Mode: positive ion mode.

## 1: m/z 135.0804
53.0390 8 C4H5+ (loss of C5H6O)
66.9036 5
77.0387 5 C6H5+ (loss of C3H6O)
79.0545 6 C6H7+ (loss of C3H4O)
91.0541 10 C7H7+ (loss of C2H4O)
93.0454 6
95.0493 43 C6H7O+ (loss of C3H4)
107.0491 100 C7H7O+ (loss of C2H4)
107.0855 13 C8H11+ (loss of CO)
109.0514 5
135.0804 43 precursor
Result: The ion is C9H11O+. Estimated probability 1.00. Retention time: 439 s.

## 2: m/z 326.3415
57.0704 2 C4H9+
59.9339 1
71.0857 1 C5H11+
74.0603 13 C3H8NO+
85.1014 1 C6H13+
90.9766 2
91.8654 1
123.0423 1
162.0904 1
238.1316 1
284.3017 1
284.3315 3 C19H42N+ (loss of C2H2O)
297.9363 1
326.3416 100 precursor
Result: Ion C21H44NO+, likely [M+H]+ of C21H43NO; structure open. Class: Carboxylic acids and derivatives. Estimated probability 0.93. Retention time: 557 s.
Possible structures for C21H43NO [M+H]+ (probability): N-methyl-N-octadecylacetamide, CCCCCCCCCCCCCCCCCCN(C)C(C)=O (48%) | none of these (52%)

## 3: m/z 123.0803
67.0545 5 C5H7+ (loss of C3H4O)
81.0701 6 C6H9+ (loss of C2H2O)
81.9770 3
83.0606 4
95.0602 3
95.0857 4 C7H11+ (loss of CO)
123.0804 100 precursor
Result: Ion C8H11O+, likely [M+H]+ of C8H10O; structure open. Estimated probability 0.97. Retention time: 580 s.
Possible structures for C8H10O [M+H]+ (probability): 3,4-Xylenol, Cc1ccc(O)cc1C (8%) | 2,6-Xylenol, Cc1cccc(C)c1O (6%) | 4-Ethylphenol, CCc1ccc(O)cc1 (5%) | 2,4-dimethylphenol, Cc1ccc(O)c(C)c1 (4%) | 2,3-dimethylphenol, Cc1cccc(O)c1C (4%) | none of these (73%)

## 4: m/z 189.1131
91.8679 6
107.0602 46 C6H7N2+ (loss of C4H6N2)
147.0524 5
147.0644 4
148.0869 56 C8H10N3+ (loss of C2H3N)
149.0709 8
149.0813 5 C7H9N4+ (loss of C3H4)
172.0866 24 C10H10N3+ (loss of NH3)
189.1134 100 precursor
Result: The ion is C10H13N4+. Estimated probability 0.99. Retention time: 707 s.

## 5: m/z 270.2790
57.0704 22 C4H9+
71.0858 10 C5H11+ (loss of C12H25NO)
86.0718 5
92.0807 5
236.7552 5
256.9935 6
270.2786 100 precursor
Result: The ion is C17H36NO+. Estimated probability 0.97. Retention time: 493 s.

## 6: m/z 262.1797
57.0703 8 C4H9+
58.0655 30 C3H8N+
73.0286 3 C3H5O2+ (loss of C13H19N)
75.8772 1
111.0664 1
124.0870 1
138.1025 1
149.0598 1 C9H9O2+ (loss of C7H15N)
161.0963 1 C11H13O+ (loss of C5H11NO)
164.1067 2 C10H14NO+ (loss of C6H10O)
165.0906 1 C10H13O2+ (loss of C6H11N)
189.0911 7 C12H13O2+ (loss of C4H11N)
206.1168 3 C12H16NO2+ (loss of C4H8)
217.1571 2
245.1531 3 C16H21O2+ (loss of NH3)
262.1800 100 precursor
Result: The ion is C16H24NO2+. Estimated probability 1.00. Retention time: 709 s.

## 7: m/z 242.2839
55.0547 2 C4H7+ (loss of C12H29N)
57.0703 18 C4H9+ (loss of C12H27N)
71.0858 21 C5H11+ (loss of C11H25N)
95.9899 2
106.9504 3
130.1590 6 C8H20N+ (loss of C8H16)
156.0641 2
184.8887 8
242.2840 100 precursor
Result: The ion is C16H36N+. Estimated probability 1.00. Retention time: 712 s.

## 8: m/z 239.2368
55.0547 15 C4H7+ (loss of C12H24O)
57.0704 100 C4H9+ (loss of C12H22O)
67.0545 35 C5H7+ (loss of C11H24O)
69.0703 26 C5H9+ (loss of C11H22O)
71.0859 68 C5H11+ (loss of C11H20O)
81.0700 54 C6H9+ (loss of C10H22O)
83.0856 29 C6H11+ (loss of C10H20O)
85.1012 35 C6H13+ (loss of C10H18O)
95.0855 79 C7H11+ (loss of C9H20O)
97.1012 15 C7H13+ (loss of C9H18O)
99.0803 5 C6H11O+ (loss of C10H20)
109.1013 28 C8H13+ (loss of C8H18O)
123.1164 6 C9H15+ (loss of C7H16O)
Result: The ion is C16H31O+. Estimated probability 1.00. Retention time: 459 s.

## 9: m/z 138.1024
56.0499 2 C3H6N+ (loss of C4H6N2)
57.0451 2 C2H5N2+ (loss of C5H7N)
70.0652 1 C4H8N+ (loss of C3H4N2)
72.9370 1
73.9287 1
74.0543 1
80.0494 1 C5H6N+ (loss of C2H6N2)
80.9480 1
82.0650 1 C5H8N+ (loss of C2H4N2)
83.0606 1 C4H7N2+ (loss of C3H5N)
94.0649 1 C6H8N+ (loss of CH4N2)
96.0804 1 C6H10N+ (loss of CH2N2)
97.0760 6 C5H9N2+ (loss of C2H3N)
98.0600 2
98.0709 1 C4H8N3+ (loss of C3H4)
98.0964 1 C6H12N+ (loss of CN2)
109.8724 1
110.0713 1 C5H8N3+ (loss of C2H4)
113.9634 2
114.9480 1
120.0806 1
121.0507 1
121.0759 5 C7H9N2+ (loss of NH3)
122.0712 1 C6H8N3+ (loss of CH4)
128.9508 1
132.9584 1
138.1023 100 precursor
Result: The ion is C7H12N3+. Estimated probability 1.00. Retention time: 710 s.

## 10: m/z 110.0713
52.9035 2
69.0449 6 C3H5N2+ (loss of C2H3N)
83.0606 4 C4H7N2+ (loss of HCN)
93.0450 3 C5H5N2+ (loss of NH3)
110.0714 100 precursor
Result: The ion is C5H8N3+. Estimated probability 1.00. Retention time: 638 s.

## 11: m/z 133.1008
89.0020 36
91.0542 100 C7H7+ (loss of C3H6)
98.0070 26
104.0621 9
105.0698 38 C8H9+ (loss of C2H4)
117.9593 11
130.8848 5
133.1011 58 precursor
Result: The ion is C10H13+. Estimated probability 0.99. Retention time: 443 s.

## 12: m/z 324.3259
55.0548 3
57.0703 5 C4H9+
67.0546 3
71.0965 3
81.0427 3
83.0853 5 C6H11+
88.0755 6 C4H10NO+
102.0921 4
207.1329 3
242.2480 100 C15H32NO+ (loss of C6H10)
243.2518 7
284.2950 46 C18H38NO+ (loss of C3H4)
322.2852 5
324.3260 92 precursor
Result: Ion C21H42NO+, likely [M+H]+ of C21H41NO; structure open. Estimated probability 0.93. Retention time: 504 s.
Possible structures for C21H41NO [M+H]+ (probability): CCCCCCCCCCCCCCC(=O)NC1CCCCC1 (in silico) (23%) | none of these (77%)

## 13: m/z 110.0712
67.0545 2
68.0500 3 C4H6N+ (loss of CH2N2)
69.0450 6 C3H5N2+ (loss of C2H3N)
70.0652 2 C4H8N+ (loss of CN2)
82.0652 4
83.0606 4 C4H7N2+ (loss of HCN)
93.0444 3 C5H5N2+ (loss of NH3)
110.0713 100 precursor
Result: The ion is C5H8N3+. Estimated probability 1.00. Retention time: 702 s.

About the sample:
Source: Marinobacter
Mass spectrometer: Q Exactive
Preparation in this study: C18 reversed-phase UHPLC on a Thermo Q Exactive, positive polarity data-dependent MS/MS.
Title: Bacterial inhibitory zone exp 20190118
Keywords: bacteria
Accession: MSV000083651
